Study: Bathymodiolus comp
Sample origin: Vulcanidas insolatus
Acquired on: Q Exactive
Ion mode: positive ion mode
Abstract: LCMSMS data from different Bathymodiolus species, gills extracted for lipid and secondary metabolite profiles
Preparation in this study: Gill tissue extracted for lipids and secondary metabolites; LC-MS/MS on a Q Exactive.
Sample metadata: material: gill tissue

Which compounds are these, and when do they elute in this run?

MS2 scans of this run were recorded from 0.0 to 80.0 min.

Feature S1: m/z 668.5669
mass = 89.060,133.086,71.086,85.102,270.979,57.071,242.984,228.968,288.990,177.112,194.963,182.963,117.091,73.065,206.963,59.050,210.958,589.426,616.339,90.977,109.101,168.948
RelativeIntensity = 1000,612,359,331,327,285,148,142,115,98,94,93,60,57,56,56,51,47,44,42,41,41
annotation = -,-,C5H11+,C6H13+,-,C4H9+,-,-,-,-,-,-,C6H13O2+,C4H9O+,-,C3H7O+,-,-,-,-,C8H13+,-
Result: Ion C36H78NO9+, likely [M+NH4]+ of C36H74O9; structure open. Class: Organooxygen compounds. Observed at 42.55 min.

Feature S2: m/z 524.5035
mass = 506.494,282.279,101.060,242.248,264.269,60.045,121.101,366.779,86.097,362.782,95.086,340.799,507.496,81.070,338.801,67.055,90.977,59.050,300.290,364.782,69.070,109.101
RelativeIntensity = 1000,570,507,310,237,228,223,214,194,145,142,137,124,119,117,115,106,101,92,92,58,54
annotation = C33H64NO2+,-,C5H9O2+,-,C18H34N+,C2H6NO+,C9H13+,-,C5H12N+,-,C7H11+,-,-,C6H9+,-,C5H7+,-,C3H7O+,C18H38NO2+,-,C5H9+,C8H13+
Result: [M+H]+ of Cer 33:1;O2, C33H65NO3. Observed at 54.08 min.

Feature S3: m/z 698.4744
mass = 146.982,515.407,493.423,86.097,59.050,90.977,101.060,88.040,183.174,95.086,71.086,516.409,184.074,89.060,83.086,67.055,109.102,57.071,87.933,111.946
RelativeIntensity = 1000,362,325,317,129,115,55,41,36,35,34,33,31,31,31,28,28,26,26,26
annotation = C2H5NaO4P+,C31H56NaO4+,C29H58NaO4+,C5H12N+,C3H7O+,-,C5H9O2+,C3H6NO2+,-,-,-,-,-,-,-,-,-,-,-,-
Result: [M+Na]+ of PC 28:1, C36H70NO8P. Observed at 45.61 min.

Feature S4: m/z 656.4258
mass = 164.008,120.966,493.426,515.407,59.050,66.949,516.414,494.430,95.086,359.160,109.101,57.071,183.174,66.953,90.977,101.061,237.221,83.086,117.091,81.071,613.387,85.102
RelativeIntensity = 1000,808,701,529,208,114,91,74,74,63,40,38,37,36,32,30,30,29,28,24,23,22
annotation = C2H8NNaO4P+,-,-,C31H56NaO4+,C3H7O+,-,-,-,C7H11+,C15H29NaO6P+,-,-,-,-,-,-,-,-,-,-,-,-
Result: Ion C33H64NNaO8P+, likely [M+Na]+ of C33H64NO8P; structure open. Class: Glycerophospholipids. Observed at 49.42 min.

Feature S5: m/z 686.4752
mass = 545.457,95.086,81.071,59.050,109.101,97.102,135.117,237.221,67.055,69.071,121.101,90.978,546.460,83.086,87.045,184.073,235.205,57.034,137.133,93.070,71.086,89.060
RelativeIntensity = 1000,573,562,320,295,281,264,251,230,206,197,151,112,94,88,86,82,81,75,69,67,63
annotation = C35H61O4+,C7H11+,C6H9+,C3H7O+,C8H13+,C7H13+,C10H15+,C16H29O+,C5H7+,C5H9+,C9H13+,-,-,C6H11+,C4H7O2+,C5H15NO4P+,-,C3H5O+,C10H17+,C7H9+,C5H11+,-
Result: Ion formula C37H69NO8P+; adduct and structure open. Class: Glycerophospholipids. Observed at 43.42 min.

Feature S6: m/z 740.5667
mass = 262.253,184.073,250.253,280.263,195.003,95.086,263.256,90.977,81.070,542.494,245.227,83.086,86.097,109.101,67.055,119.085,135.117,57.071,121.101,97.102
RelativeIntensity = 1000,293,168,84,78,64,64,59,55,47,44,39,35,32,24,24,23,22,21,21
annotation = C18H32N+,C9H12O4+•,-,-,-,C7H11+,-,-,C6H9+,C36H64NO2+,C18H29+,-,-,-,-,-,-,-,-,-
Result: [M+H]+ of HexCer 36:3;O3, C42H77NO9. Observed at 50.13 min.

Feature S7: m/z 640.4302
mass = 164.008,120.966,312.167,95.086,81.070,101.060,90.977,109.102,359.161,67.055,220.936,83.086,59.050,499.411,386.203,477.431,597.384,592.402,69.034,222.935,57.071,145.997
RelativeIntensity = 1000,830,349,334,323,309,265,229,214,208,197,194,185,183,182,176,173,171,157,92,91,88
annotation = C2H8NNaO4P+,-,-,C7H11+,C6H9+,C5H9O2+,-,C8H13+,C15H29NaO6P+,C5H7+,-,C6H11+,C3H7O+,-,-,-,-,-,C4H5O+,-,C4H9+,C2H6NNaO3P+
Result: Ion C33H64NNaO7P+, likely [M+Na]+ of C33H64NO7P; structure open. Class: Glycerophospholipids. Observed at 53.97 min.

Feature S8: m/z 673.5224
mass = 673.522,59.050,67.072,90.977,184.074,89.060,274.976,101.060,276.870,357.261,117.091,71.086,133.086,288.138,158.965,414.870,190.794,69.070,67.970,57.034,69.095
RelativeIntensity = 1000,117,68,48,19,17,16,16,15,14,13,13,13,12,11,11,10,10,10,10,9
annotation = C36H74NaO9+ (precursor),C3H7O+,-,-,C9H12O4+•,-,-,C5H9O2+,-,-,C6H13O2+,C5H11+,-,-,-,-,-,C5H9+,-,C3H5O+,-
Result: Ion C36H74NaO9+, likely [M+Na]+ of C36H74O9; structure open. Class: Organooxygen compounds. Another ion of the same compound would help confirm this. Observed at 44.21 min.

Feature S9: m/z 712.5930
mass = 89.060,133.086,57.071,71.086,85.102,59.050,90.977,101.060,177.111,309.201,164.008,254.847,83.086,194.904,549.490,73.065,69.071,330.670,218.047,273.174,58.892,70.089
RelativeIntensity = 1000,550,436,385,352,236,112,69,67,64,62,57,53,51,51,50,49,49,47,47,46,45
annotation = -,-,C4H9+,C5H11+,C6H13+,C3H7O+,-,C5H9O2+,-,-,-,-,C6H11+,-,C35H65O4+,C4H9O+,C5H9+,-,-,-,-,-
Result: Ion C38H82NO10+, likely [M+NH4]+ of C38H78O10; structure open. Class: Organooxygen compounds. Observed at 42.33 min.
Possible structures for C38H78O10 [M+NH4]+ (probability): 14% CCCCCCCCCCCCCCCCCCCCOCCOCCOCCOCCOCCOCCOCCOCCOCCO (in silico); 5% CCCCCCCCCCCCCCCCCCOCCOCCOCCOCCOCCOCCOCCOCCOCCOCC; 3% CCCCCCCCCCCCCCCCCCOCC(C)OCC(C)OCCOCCOCCOCCOCCOCCOCCO (in silico); 78% not listed

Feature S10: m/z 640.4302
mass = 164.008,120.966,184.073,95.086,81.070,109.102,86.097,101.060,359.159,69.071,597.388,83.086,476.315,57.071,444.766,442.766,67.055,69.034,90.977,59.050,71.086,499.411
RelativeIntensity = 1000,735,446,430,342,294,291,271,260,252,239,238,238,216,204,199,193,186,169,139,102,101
annotation = C2H8NNaO4P+,-,-,C7H11+,C6H9+,C8H13+,C5H12N+,C5H9O2+,-,C5H9+,-,C6H11+,C24H47NO6P+,C4H9+,-,-,C5H7+,C4H5O+,-,C3H7O+,C5H11+,-
Result: Ion formula C33H64NNaO7P+; adduct and structure open. Class: Glycerophospholipids. Observed at 54.85 min.

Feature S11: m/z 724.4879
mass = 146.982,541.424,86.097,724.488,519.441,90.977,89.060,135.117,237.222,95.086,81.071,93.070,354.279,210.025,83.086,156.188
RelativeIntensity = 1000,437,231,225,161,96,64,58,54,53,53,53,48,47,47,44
annotation = C2H5NaO4P+,-,C5H12N+,C38H72NNaO8P+ (precursor),C31H60NaO4+,-,-,C10H15+,C16H29O+,C7H11+,C6H9+,C7H9+,-,-,C6H11+,-
Result: Ion C38H72NNaO8P+, likely [M+Na]+ of C38H72NO8P; structure open. Class: Glycerophospholipids. Observed at 47.99 min.

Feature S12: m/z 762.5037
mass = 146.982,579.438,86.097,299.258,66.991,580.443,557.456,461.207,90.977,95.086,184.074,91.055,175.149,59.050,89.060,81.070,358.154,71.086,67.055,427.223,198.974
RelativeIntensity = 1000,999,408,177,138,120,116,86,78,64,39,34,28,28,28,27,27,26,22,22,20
annotation = C2H5NaO4P+,-,C5H12N+,-,-,-,C34H62NaO4+,C23H35NaO6P+,-,C7H11+,-,-,-,-,-,-,-,-,-,-,-
Result: Ion C41H74NNaO8P+, likely [M+Na]+ of C41H74NO8P; structure open. Class: Glycerophospholipids. Observed at 52.36 min.

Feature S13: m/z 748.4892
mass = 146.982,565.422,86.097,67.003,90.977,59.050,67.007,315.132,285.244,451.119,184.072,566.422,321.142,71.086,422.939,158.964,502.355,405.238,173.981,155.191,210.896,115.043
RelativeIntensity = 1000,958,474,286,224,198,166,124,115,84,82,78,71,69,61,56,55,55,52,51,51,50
annotation = C2H5NaO4P+,-,C5H12N+,H3O4+,-,C3H7O+,-,-,C17H33O3+,-,-,C29H61NO7P+,-,C5H11+,-,-,C30H48NO5+,C18H39NaO6P+,-,-,-,-
Result: Ion C40H72NNaO8P+, likely [M+Na]+ of C40H72NO8P; structure open. Class: Glycerophospholipids. Observed at 48.64 min.

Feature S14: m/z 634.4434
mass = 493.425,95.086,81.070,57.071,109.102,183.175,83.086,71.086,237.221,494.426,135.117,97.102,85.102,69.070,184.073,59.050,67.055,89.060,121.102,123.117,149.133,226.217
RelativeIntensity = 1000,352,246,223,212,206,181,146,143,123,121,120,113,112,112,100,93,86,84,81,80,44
annotation = C31H57O4+,C7H11+,C6H9+,C4H9+,C8H13+,C12H23O+,C6H11+,C5H11+,-,-,C10H15+,C7H13+,C6H13+,C5H9+,C5H15NO4P+,C3H7O+,C5H7+,-,C9H13+,C9H15+,C11H17+,C14H28NO+
Result: Ion formula C33H65NO8P+; adduct and structure open. Class: Glycerophospholipids. Observed at 54.71 min.

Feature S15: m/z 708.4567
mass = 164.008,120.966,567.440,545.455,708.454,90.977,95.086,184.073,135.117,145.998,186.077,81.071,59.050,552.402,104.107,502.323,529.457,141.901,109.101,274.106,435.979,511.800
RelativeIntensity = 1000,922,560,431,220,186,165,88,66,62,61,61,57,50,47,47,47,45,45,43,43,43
annotation = C2H8NNaO4P+,-,C35H60NaO4+,C33H62NaO4+,C37H68NNaO8P+ (precursor),-,C7H11+,-,C10H15+,C2H6NNaO3P+,C8H12NO4+,C6H9+,C3H7O+,-,C5H14NO+,-,-,-,C8H13+,-,-,-
Result: Ion formula C37H68NNaO8P+; adduct and structure open. Class: Glycerophospholipids. Observed at 54.25 min.

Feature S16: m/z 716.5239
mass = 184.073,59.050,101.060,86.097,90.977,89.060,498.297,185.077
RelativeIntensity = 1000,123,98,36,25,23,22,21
annotation = C5H15NO4P+,C3H7O+,C5H9O2+,-,-,-,-,-
Result: Ion formula C39H75NO8P+; adduct and structure open. Class: Glycerophospholipids. Observed at 51.03 min.

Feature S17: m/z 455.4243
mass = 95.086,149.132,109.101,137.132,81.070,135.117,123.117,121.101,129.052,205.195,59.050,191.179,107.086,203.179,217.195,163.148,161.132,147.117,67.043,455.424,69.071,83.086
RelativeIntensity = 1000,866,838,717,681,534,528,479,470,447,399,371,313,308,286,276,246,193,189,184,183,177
annotation = C7H11+,C11H17+,C8H13+,C10H17+,C6H9+,C10H15+,C9H15+,C9H13+,-,C15H25+,C3H7O+,-,C8H11+,C15H23+,C16H25+,C12H19+,-,C11H15+,-,C32H55O+ (precursor),C5H9+,C6H11+
Result: Ion C32H55O+, likely [M+H]+ of C32H54O; structure open. Class: Prenol lipids. Observed at 52.10 min.

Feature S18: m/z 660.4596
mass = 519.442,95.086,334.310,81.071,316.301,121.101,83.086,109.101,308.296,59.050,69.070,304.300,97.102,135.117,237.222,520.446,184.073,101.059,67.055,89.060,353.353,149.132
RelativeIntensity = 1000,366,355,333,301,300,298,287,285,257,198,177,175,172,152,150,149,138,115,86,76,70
annotation = C33H59O4+,C7H11+,-,C6H9+,C22H38N+,C9H13+,C6H11+,C8H13+,C20H38NO+,C3H7O+,C5H9+,C21H38N+,C7H13+,C10H15+,C16H29O+,-,C5H15NO4P+,C5H9O2+,C5H7+,-,-,C11H17+
Result: Ion formula C35H67NO8P+; adduct and structure open. Class: Glycerophospholipids. Observed at 52.73 min.
